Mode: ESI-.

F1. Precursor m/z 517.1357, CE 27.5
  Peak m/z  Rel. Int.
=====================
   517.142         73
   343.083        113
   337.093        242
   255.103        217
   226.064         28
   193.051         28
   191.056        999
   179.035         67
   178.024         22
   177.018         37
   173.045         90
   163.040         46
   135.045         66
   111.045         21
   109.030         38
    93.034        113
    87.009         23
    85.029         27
Likely formula C25H26O12 ([M-H]-, ion C25H25O12-). Class: Organooxygen compounds.
Peak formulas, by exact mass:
m/z 517.142 C25H25O12- (precursor)
m/z 343.083 C18H15O7-
m/z 337.093 C16H17O8-
m/z 255.103 C16H15O3-
m/z 191.056 C7H11O6-
m/z 179.035 C9H7O4-
m/z 173.045 C7H9O5-
m/z 163.040 C9H7O3-
m/z 135.045 C8H7O2-
m/z 93.034 C6H5O-
Ranked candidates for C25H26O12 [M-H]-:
O=C(O)C1C(c2ccc(O)cc2)C(C(=O)OC2CC(O)(C(=O)O)CC(O)C2O)C1c1ccc(O)c(O)c1 (in silico) 11%
O=C(C=Cc1ccc(O)c(O)c1)OC1C(O)CC(O)(C(=O)O)CC1OC(O)C=Cc1ccc(O)c(O)c1 5%
other 84%

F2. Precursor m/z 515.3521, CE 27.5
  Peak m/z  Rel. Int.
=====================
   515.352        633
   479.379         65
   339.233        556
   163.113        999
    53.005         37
Likely formula C35H48O3 ([M-H]-, ion C35H47O3-). Class: Benzene and substituted derivatives.
Peak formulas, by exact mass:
m/z 515.352 C35H47O3- (precursor)
m/z 339.233 C23H31O2-
m/z 163.113 C11H15O-
Ranked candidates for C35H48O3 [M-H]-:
COc1c(Cc2cc(C)cc(C(C)(C)C)c2O)cc(C(C)(C)C)cc1Cc1cc(C)cc(C(C)(C)C)c1O 37%
CCC(C)(C)c1ccc(O)c(Cc2cc(C(C)(C)CC)cc(Cc3cc(C(C)(C)CC)ccc3O)c2O)c1 6%
other 57%

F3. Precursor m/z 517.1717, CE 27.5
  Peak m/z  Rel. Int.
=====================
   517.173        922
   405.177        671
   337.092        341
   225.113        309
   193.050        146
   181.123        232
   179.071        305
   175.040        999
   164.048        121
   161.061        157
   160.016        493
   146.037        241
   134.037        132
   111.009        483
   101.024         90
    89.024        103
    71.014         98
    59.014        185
Likely formula C26H30O11 ([M-H]-, ion C26H29O11-).
Peak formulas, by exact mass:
m/z 517.173 C26H29O11- (precursor)
m/z 337.092 C16H17O8-
m/z 225.113 C12H17O4-
m/z 193.050 C10H9O4-
m/z 181.123 C11H17O2-
m/z 179.071 C10H11O3-
m/z 175.040 C10H7O3-
m/z 164.048 C9H8O3-•
m/z 161.061 C10H9O2-
m/z 146.037 C9H6O2-•
m/z 134.037 C8H6O2-•
m/z 111.009 C5H3O3-
m/z 101.024 C4H5O3-
m/z 89.024 C3H5O3-
m/z 71.014 C3H3O2-
m/z 59.014 C2H3O2-

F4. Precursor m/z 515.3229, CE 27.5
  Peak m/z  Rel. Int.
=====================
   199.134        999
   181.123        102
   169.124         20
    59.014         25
Composition C27H47O9-; not identified further.
Peak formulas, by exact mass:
m/z 199.134 C11H19O3-
m/z 181.123 C11H17O2-
Ranked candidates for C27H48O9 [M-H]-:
CCC(O)C1(C)OC(C(C)CC(C)(O)C2OC(C)(C)OC(C(C)C(=O)O)C2C)C2(C)OC(C)(C)OC12 15%
other 85%

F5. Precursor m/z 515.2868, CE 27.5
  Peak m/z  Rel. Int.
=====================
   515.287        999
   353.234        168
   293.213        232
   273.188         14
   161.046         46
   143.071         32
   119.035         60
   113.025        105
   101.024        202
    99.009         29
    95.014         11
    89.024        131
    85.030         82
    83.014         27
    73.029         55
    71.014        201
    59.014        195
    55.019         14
Likely formula C26H44O10 ([M-H]-, ion C26H43O10-).
Peak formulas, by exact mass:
m/z 515.287 C26H43O10- (precursor)
m/z 353.234 C20H33O5-
m/z 293.213 C18H29O3-
m/z 161.046 C6H9O5-
m/z 143.071 C7H11O3-
m/z 119.035 C4H7O4-
m/z 113.025 C5H5O3-
m/z 101.024 C4H5O3-
m/z 99.009 C4H3O3-
m/z 95.014 C5H3O2-
m/z 89.024 C3H5O3-
m/z 85.030 C4H5O2-
m/z 83.014 C4H3O2-
m/z 73.029 C3H5O2-
m/z 71.014 C3H3O2-
m/z 59.014 C2H3O2-
m/z 55.019 C3H3O-

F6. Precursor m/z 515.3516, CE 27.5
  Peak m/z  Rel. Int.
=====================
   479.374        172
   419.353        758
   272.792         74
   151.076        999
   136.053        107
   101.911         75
Not annotated.

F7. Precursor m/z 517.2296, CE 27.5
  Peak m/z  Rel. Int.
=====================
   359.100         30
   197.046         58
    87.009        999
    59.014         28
Ion formula probably C24H37O12-.
Peak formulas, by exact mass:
m/z 197.046 C9H9O5-
m/z 87.009 C3H3O3-

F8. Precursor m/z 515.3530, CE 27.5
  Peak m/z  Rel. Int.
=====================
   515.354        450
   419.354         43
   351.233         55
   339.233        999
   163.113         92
Likely formula C35H48O3 ([M-H]-, ion C35H47O3-). Class: Benzene and substituted derivatives.
Peak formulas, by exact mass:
m/z 515.354 C35H47O3- (precursor)
m/z 351.233 C24H31O2-
m/z 339.233 C23H31O2-
m/z 163.113 C11H15O-

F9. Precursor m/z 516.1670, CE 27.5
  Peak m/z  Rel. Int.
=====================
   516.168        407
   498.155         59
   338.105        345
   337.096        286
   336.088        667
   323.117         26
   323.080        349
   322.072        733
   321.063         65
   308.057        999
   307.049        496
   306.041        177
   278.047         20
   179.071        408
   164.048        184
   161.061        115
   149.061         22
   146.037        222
Likely formula C29H27NO8 ([M-H]-, ion C29H26NO8-).
Peak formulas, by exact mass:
m/z 516.168 C29H26NO8- (precursor)
m/z 498.155 C29H24NO7- (loss of H2O)
m/z 338.105 C19H16NO5-
m/z 337.096 C19H15NO5-•
m/z 336.088 C19H14NO5-
m/z 323.080 C18H13NO5-•
m/z 322.072 C18H12NO5-
m/z 308.057 C17H10NO5-
m/z 307.049 C17H9NO5-•
m/z 179.071 C10H11O3-
m/z 164.048 C9H8O3-•
m/z 161.061 C10H9O2-
m/z 146.037 C9H6O2-•

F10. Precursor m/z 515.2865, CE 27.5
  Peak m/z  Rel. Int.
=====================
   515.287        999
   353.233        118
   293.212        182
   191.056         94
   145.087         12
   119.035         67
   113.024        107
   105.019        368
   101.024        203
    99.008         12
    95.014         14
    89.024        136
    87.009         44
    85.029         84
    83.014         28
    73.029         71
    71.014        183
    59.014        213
Likely formula C26H44O10 ([M-H]-, ion C26H43O10-).
Peak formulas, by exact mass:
m/z 515.287 C26H43O10- (precursor)
m/z 353.233 C20H33O5-
m/z 293.212 C18H29O3-
m/z 191.056 C7H11O6-
m/z 119.035 C4H7O4-
m/z 113.024 C5H5O3-
m/z 105.019 C3H5O4-
m/z 101.024 C4H5O3-
m/z 89.024 C3H5O3-
m/z 87.009 C3H3O3-
m/z 85.029 C4H5O2-
m/z 83.014 C4H3O2-
m/z 73.029 C3H5O2-
m/z 71.014 C3H3O2-
m/z 59.014 C2H3O2-

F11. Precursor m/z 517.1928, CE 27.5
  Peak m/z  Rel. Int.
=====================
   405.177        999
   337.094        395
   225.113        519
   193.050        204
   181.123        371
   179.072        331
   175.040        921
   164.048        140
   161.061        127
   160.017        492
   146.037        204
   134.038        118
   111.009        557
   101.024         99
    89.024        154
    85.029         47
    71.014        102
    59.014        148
Ion formula probably C23H33O13-.
Peak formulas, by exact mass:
m/z 405.177 C18H29O10-
m/z 337.094 C16H17O8-
m/z 225.113 C12H17O4-
m/z 193.050 C10H9O4-
m/z 181.123 C11H17O2-
m/z 179.072 C10H11O3-
m/z 175.040 C10H7O3-
m/z 164.048 C9H8O3-•
m/z 161.061 C10H9O2-
m/z 146.037 C9H6O2-•
m/z 134.038 C8H6O2-•
m/z 111.009 C5H3O3-
m/z 101.024 C4H5O3-
m/z 89.024 C3H5O3-
m/z 85.029 C4H5O2-
m/z 71.014 C3H3O2-
m/z 59.014 C2H3O2-

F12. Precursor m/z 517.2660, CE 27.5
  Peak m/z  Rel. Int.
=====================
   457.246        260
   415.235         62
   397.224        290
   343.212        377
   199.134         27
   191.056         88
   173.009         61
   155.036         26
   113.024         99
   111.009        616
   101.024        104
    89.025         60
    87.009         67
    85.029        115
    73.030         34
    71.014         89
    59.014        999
Ion formula probably C25H41O11-.
Peak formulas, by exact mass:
m/z 457.246 C23H37O9- (loss of C2H4O2)
m/z 415.235 C21H35O8-
m/z 397.224 C21H33O7-
m/z 343.212 C18H31O6-
m/z 191.056 C7H11O6-
m/z 173.009 C6H5O6-
m/z 113.024 C5H5O3-
m/z 111.009 C5H3O3-
m/z 101.024 C4H5O3-
m/z 89.025 C3H5O3-
m/z 87.009 C3H3O3-
m/z 85.029 C4H5O2-
m/z 71.014 C3H3O2-
m/z 59.014 C2H3O2-

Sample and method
Species named by the depositors: Coptis chinensis
Instrument: Q Exactive
Title: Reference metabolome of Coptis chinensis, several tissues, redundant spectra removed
